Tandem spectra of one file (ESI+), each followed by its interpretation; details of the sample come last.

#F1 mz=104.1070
44.0505|21 (C2H6N+)
45.0570|5
58.0661|20 (C3H8N+)
60.0815|100 (C3H10N+)
78.0404|9
104.1072|33 (C5H14NO+ (precursor))
Result: Ion formula C5H14NO+; adduct and structure open. Estimated probability 1.00. RT 1386 s.

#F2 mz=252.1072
44.0504|34 (C2H6N+)
56.0496|25 (C3H6N+)
70.0655|17 (C4H8N+)
74.0597|12 (C3H8NO+)
85.0282|18 (C4H5O2+)
86.0605|17 (C4H8NO+)
90.0552|37 (C3H8NO2+)
97.0290|68 (C5H5O2+)
102.0538|26 (C4H8NO2+)
116.0701|16 (C5H10NO2+)
123.0420|10
149.0733|11
152.0662|13
161.0659|29
170.0763|21
188.0890|41
216.0853|100 (C9H14NO5+)
234.1007|38
Result: Ion C9H18NO7+, likely [M+H]+ of C9H17NO7; structure open. Estimated probability 0.94. RT 1388 s.
Structure candidates for C9H17NO7 [M+H]+, most likely first: N-(1-Deoxy-1-fructosyl)alanine, CC(NCC1(O)OC(CO)C(O)C1O)C(=O)O 0.08; N-(1-deoxy-fructopyranos-1-yl)-alanine betaine, CC(NCC1(O)OCC(O)C(O)C1O)C(=O)O 0.08; CC(NCC(=O)C(O)C(O)C(O)CO)C(=O)O 0.06; CC(NC(C=O)C(O)C(O)C(O)CO)C(=O)O 0.04; CC(NC1(CO)OCC(O)C(O)C1O)C(=O)O 0.04; something else 0.70

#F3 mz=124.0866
42.0347|67 (C2H4N+)
56.0498|24 (C3H6N+)
83.0091|2
83.0601|35 (C4H7N2+)
96.0638|1
97.0739|5
107.0603|5 (C6H7N2+)
107.0833|8
109.0583|3
124.0867|100 (C6H10N3+ (precursor))
Result: Ion formula C6H10N3+; adduct and structure open. Estimated probability 1.00. RT 1399 s.

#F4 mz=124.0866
42.0339|37 (C2H4N+)
45.0339|4
53.0386|7 (C4H5+)
55.0538|6 (C4H7+)
56.0128|12
56.0506|17 (C3H6N+)
66.0344|20 (C4H4N+)
70.0677|7
80.0509|8 (C5H6N+)
81.0466|1
83.0602|78 (C4H7N2+)
83.0945|1
84.0444|6
85.0722|2
95.0616|7 (C5H7N2+)
107.0575|7
109.0623|9
124.0863|100 (C6H10N3+ (precursor))
Result: Ion formula C6H10N3+; adduct and structure open. Estimated probability 0.99. RT 1401 s.

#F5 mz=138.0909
67.0554|8 (C5H7+)
91.0544|14 (C7H7+)
93.0712|5 (C7H9+)
94.0666|3
95.0607|5
95.0721|7
109.0891|2
110.0965|11 (C7H12N+)
121.0875|43
122.0619|11
138.0906|100 (C8H12NO+ (precursor))
Result: Ion formula C8H12NO+; adduct and structure open. Estimated probability 1.00. RT 1409 s.
Structure candidates, most likely first: 2,4,6-Trimethylpyridine 1-oxide, Cc1cc(C)[n+]([O-])c(C)c1 as [M+H]+ 0.24; 1-hydroxy-2,4,5-trimethylpyridin-1-ium, Cc1cc(C)[n+](O)cc1C as [M]+ 0.13; 1-hydroxy-2,3,6-trimethylpyridin-1-ium, Cc1ccc(C)[n+](O)c1C as [M]+ 0.09; 1-hydroxy-2,3,4-trimethylpyridin-1-ium, Cc1cc[n+](O)c(C)c1C as [M]+ 0.07; 2,3,5-trimethyl-1-oxidopyridin-1-ium, Cc1cc(C)c(C)[n+]([O-])c1 as [M+H]+ 0.04; something else 0.43

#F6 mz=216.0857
44.0496|22 (C2H6N+)
55.0540|37 (C4H7+)
84.0453|61 (C4H6NO+)
94.0629|38
94.0941|2
96.0774|17
97.0271|65 (C5H5O2+)
97.0535|41
98.0591|21 (C5H8NO+)
112.0393|100 (C5H6NO2+)
112.0839|3
124.0752|11 (C7H10NO+)
140.0696|34 (C7H10NO2+)
143.0573|28
144.0643|5 (C6H10NO3+)
152.0698|4
170.0807|87 (C8H12NO3+)
198.1675|14
Result: Ion formula probably C9H14NO5+. Estimated probability 0.74. RT 1410 s.

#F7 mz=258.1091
58.0657|2
60.0811|2 (C3H10N+)
86.0977|11 (C5H12N+)
104.1073|100 (C5H14NO+)
112.1001|5
124.9991|7 (C2H6O4P+)
143.0044|2
147.1111|4
152.0222|2
166.0622|5
181.0254|1
184.0718|11 (C5H15NO4P+)
223.1876|2
Result: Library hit: Glycero-3-phosphocholine; C8H20NO6P; [M+H]+; C[N+](C)(C)CCOP(=O)([O-])OCC(O)CO. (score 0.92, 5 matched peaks). RT 1412 s.

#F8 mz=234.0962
44.0498|32 (C2H6N+)
56.0497|87 (C3H6N+)
58.0649|32 (C3H8N+)
74.0604|52 (C3H8NO+)
86.0610|49 (C4H8NO+)
87.0305|41
90.0546|51 (C3H8NO2+)
97.0282|100 (C5H5O2+)
98.0598|28 (C5H8NO+)
102.0553|74 (C4H8NO2+)
112.0389|34 (C5H6NO2+)
126.0551|26 (C6H8NO2+)
143.0559|64
161.0666|31
168.0657|57 (C8H10NO3+)
170.0797|99 (C8H12NO3+)
188.0910|39 (C8H14NO4+)
216.0853|71 (C9H14NO5+)
Result: Ion formula C9H16NO6+; adduct and structure open. Estimated probability 0.99. RT 1413 s.

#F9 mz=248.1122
42.0333|3
58.0640|3 (C3H8N+ dimethyliminium)
59.0730|4
60.0814|18 (C3H10N+ protonated trimethylamine)
73.0468|5
85.0286|100 (C4H5O2+ acylcarnitine marker)
85.9431|1
103.0391|5
144.1010|11 (C7H14NO2+)
149.0886|3
160.1481|3
162.1077|2
171.0298|3
201.9626|2
204.1221|5 (C9H18NO4+)
248.1094|13
Result: Putatively Malonylcarnitine (C10H17NO6, [M+H]+): C[N+](C)(C)CC(CC(=O)[O-])OC(=O)CC(=O)O. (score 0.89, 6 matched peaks). RT 1417 s.

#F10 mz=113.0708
41.0386|5 (C3H5+)
43.0184|15 (C2H3O+)
43.0543|36 (C3H7+)
44.0497|2
68.0496|17 (C4H6N+)
70.0648|100 (C4H8N+)
72.0803|4
86.0595|5 (C4H8NO+)
Result: Ion C5H9N2O+, likely [M+H]+ of C5H8N2O; structure open. Estimated probability 0.94. RT 1419 s.

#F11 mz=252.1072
44.0503|30 (C2H6N+)
56.0498|66 (C3H6N+)
74.0607|33 (C3H8NO+)
85.0296|32 (C4H5O2+)
90.0535|51 (C3H8NO2+)
97.0290|51 (C5H5O2+)
102.0554|70 (C4H8NO2+)
109.0776|24
112.0384|24 (C5H6NO2+)
126.0534|23 (C6H8NO2+)
127.0382|23 (C6H7O3+)
136.0611|23 (C4H10NO4+)
143.0579|35
168.0644|32 (C8H10NO3+)
170.0808|43 (C8H12NO3+)
188.0919|45 (C8H14NO4+)
216.0849|100 (C9H14NO5+)
234.0950|72 (C9H16NO6+)
Result: Ion C9H18NO7+, likely [M+H]+ of C9H17NO7; structure open. Estimated probability 0.95. RT 1421 s.
Structure candidates for C9H17NO7 [M+H]+, most likely first: N-(1-Deoxy-1-fructosyl)alanine, CC(NCC1(O)OC(CO)C(O)C1O)C(=O)O 0.11; N-(1-deoxy-fructopyranos-1-yl)-alanine betaine, CC(NCC1(O)OCC(O)C(O)C1O)C(=O)O 0.11; CC(NCC(=O)C(O)C(O)C(O)CO)C(=O)O 0.06; CC(NC(C=O)C(O)C(O)C(O)CO)C(=O)O 0.04; CC(NC1(CO)OCC(O)C(O)C1O)C(=O)O 0.04; something else 0.64

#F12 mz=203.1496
56.0364|1
57.0457|2 (C2H5N2+)
58.0666|2
70.0654|100 (C4H8N+)
71.0605|34 (C3H7N2+)
72.0808|12 (C4H10N+)
80.0519|2
88.0873|9 (C3H10N3+)
97.0759|2 (C5H9N2+)
115.0865|7 (C5H11N2O+)
116.0704|47 (C5H10NO2+)
124.0411|1
126.1009|4
133.0962|4 (C5H13N2O2+)
158.1295|11 (C7H16N3O+)
168.0795|2
172.1080|7 (C7H14N3O2+)
203.1501|4 (C8H19N4O2+ (precursor))
Result: Neutral formula C8H18N4O2 ([M+H]+); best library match Symmetric dimethylarginine, SMILES CN=C(NC)NCCCC(N)C(=O)O. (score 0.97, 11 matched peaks). RT 1427 s.

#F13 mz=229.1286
41.0391|4
44.0505|14
70.0656|100 (C4H8N+)
71.0496|4
83.0850|4
86.0704|3 (C3H8N3+)
98.0587|2
114.0664|26 (C4H8N3O+)
116.0700|25 (C5H10NO2+)
158.0917|1
165.0605|2
166.0967|29 (C8H12N3O+)
168.1092|1
183.0751|1
184.1062|16 (C8H14N3O2+)
211.1168|4
212.0951|1
229.1254|2
Result: Tentative: N(delta)-(5-Methyl-4-oxo-2-imidazolin-2-yl)ornithine (C9H16N4O3, [M+H]+), O=C1NC(NCCCC(N)C(=O)O)=NC1C, or a close isomer. Ambiguous: Cc1[nH]c(NCCCC(N)C(=O)O)nc1O fits too. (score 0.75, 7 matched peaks). RT 1430 s.

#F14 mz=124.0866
42.0346|46 (C2H4N+)
42.0585|1
43.0193|14
55.0550|5 (C4H7+)
56.0504|14 (C3H6N+)
66.0330|1
78.0417|5
82.0533|14
82.0864|1
83.0610|62 (C4H7N2+)
83.0945|1
93.0426|6
96.0697|2
97.0758|11 (C5H9N2+)
107.0611|5 (C6H7N2+)
109.0612|20
109.1088|1
124.0868|100 (C6H10N3+ (precursor))
Result: Ion formula C6H10N3+; adduct and structure open. Estimated probability 1.00. RT 1435 s.

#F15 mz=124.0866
42.0346|56 (C2H4N+)
44.0494|5 (C2H6N+)
56.0412|8
56.0488|7 (C3H6N+)
66.0339|7 (C4H4N+)
69.0326|14
69.0426|8
79.0539|15
80.0579|5
83.0607|98 (C4H7N2+)
95.0606|3
96.0701|10
97.0746|12 (C5H9N2+)
107.0610|6 (C6H7N2+)
124.0874|100 (C6H10N3+ (precursor))
Result: Ion formula C6H10N3+; adduct and structure open. Estimated probability 1.00. RT 1440 s.

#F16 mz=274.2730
41.0393|5 (C3H5+)
43.0551|4 (C3H7+)
44.0512|9
57.0697|4 (C4H9+)
60.0436|3 (C2H6NO+)
68.0512|3
71.0697|5
71.0861|9 (C5H11+)
72.0815|3 (C4H10N+)
85.1007|5 (C6H13+)
88.0757|17 (C4H10NO+)
102.0909|7 (C5H12NO+)
106.0856|13 (C4H12NO2+)
112.0373|5
158.0645|5
238.0747|4
256.2555|3
274.2734|100 (C16H36NO2+ (precursor))
Result: Ion formula C16H36NO2+; adduct and structure open. Estimated probability 0.99. RT 1442 s.
Structure candidates, most likely first: Palmitic acid, CCCCCCCCCCCCCCCC(=O)O as [M+NH4]+ 0.30; Lauryldiethanolamine, CCCCCCCCCCCCN(CCO)CCO as [M+H]+ 0.18; something else 0.52

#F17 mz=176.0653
43.0181|9 (C2H3O+)
70.0292|54 (C3H4NO+)
70.0635|3
71.0493|22 (C4H7O+)
74.0228|18 (C2H4NO2+)
86.0707|14 (C3H8N3+)
88.0393|100 (C3H6NO2+)
112.0510|27 (C4H6N3O+)
113.0714|5
116.0467|8
134.0417|9
174.1319|20
Result: Ion C5H10N3O4+, likely [M+H]+ of C5H9N3O4; structure open. Estimated probability 0.79. RT 1445 s.
Structure candidates for C5H9N3O4 [M+H]+, most likely first: Guanidinosuccinate, N=C(N)NC(CC(=O)O)C(=O)O 0.31; something else 0.69

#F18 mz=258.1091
45.0327|1 (C2H5O+)
58.0665|3
60.0808|5 (C3H10N+)
86.0963|16 (C5H12N+)
104.1069|100 (C5H14NO+)
113.1028|3
124.9988|14 (C2H6O4P+)
165.0768|2
166.0625|4 (C5H13NO3P+)
184.0709|13
241.0370|1
258.1067|2
Result: Putatively Glycero-3-phosphocholine (C8H20NO6P, [M+H]+): C[N+](C)(C)CCOP(=O)([O-])OCC(O)CO. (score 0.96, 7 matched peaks). RT 1446 s.

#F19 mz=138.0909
42.0339|5 (C2H4N+)
55.0529|4 (C4H7+)
67.0557|6 (C5H7+)
70.0661|13 (C4H8N+)
77.0397|5 (C6H5+)
78.0410|7
87.1049|9
92.0480|4 (C6H6N+)
94.0505|1
95.0728|15
96.0802|6 (C6H10N+)
110.0973|19 (C7H12N+)
120.0764|4
121.0884|29
123.0729|1
136.0765|4
138.0907|100 (C8H12NO+ (precursor))
Result: Ion formula C8H12NO+; adduct and structure open. Estimated probability 0.99. RT 1456 s.
Structure candidates for C8H12NO [M]+, most likely first: 1-hydroxy-2,4,6-trimethylpyridin-1-ium, Cc1cc(C)[n+](O)c(C)c1 0.26; Cc1cc[n+](C)c(C)c1O (in silico) 0.05; 1-hydroxy-2,3,4-trimethylpyridin-1-ium, Cc1cc[n+](O)c(C)c1C 0.04; something else 0.65

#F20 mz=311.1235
55.0174|5
67.0547|5
73.0388|14
84.0433|31 (C4H6NO+)
119.0479|19 (C8H7O+)
123.0815|6
130.0498|20 (C5H8NO3+)
136.0745|38 (C8H10NO+)
137.1326|4
139.0730|5
144.1079|9
147.0420|11
165.0539|100 (C9H9O3+)
182.0797|12 (C9H12NO3+)
202.0859|10 (C12H12NO2+)
209.1128|5
223.0066|6
231.0956|5
Result: [M+H]+ of C14H18N2O6. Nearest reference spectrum Glutamyltyrosine, NC(CCC(=O)NC(Cc1ccc(O)cc1)C(=O)O)C(=O)O; the fit is partial, so an isomer is as likely. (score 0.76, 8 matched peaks). RT 1456 s.

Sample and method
Sample origin: Homo sapiens
Mass spectrometer: 6545 Q-TOF LC/MS
Project: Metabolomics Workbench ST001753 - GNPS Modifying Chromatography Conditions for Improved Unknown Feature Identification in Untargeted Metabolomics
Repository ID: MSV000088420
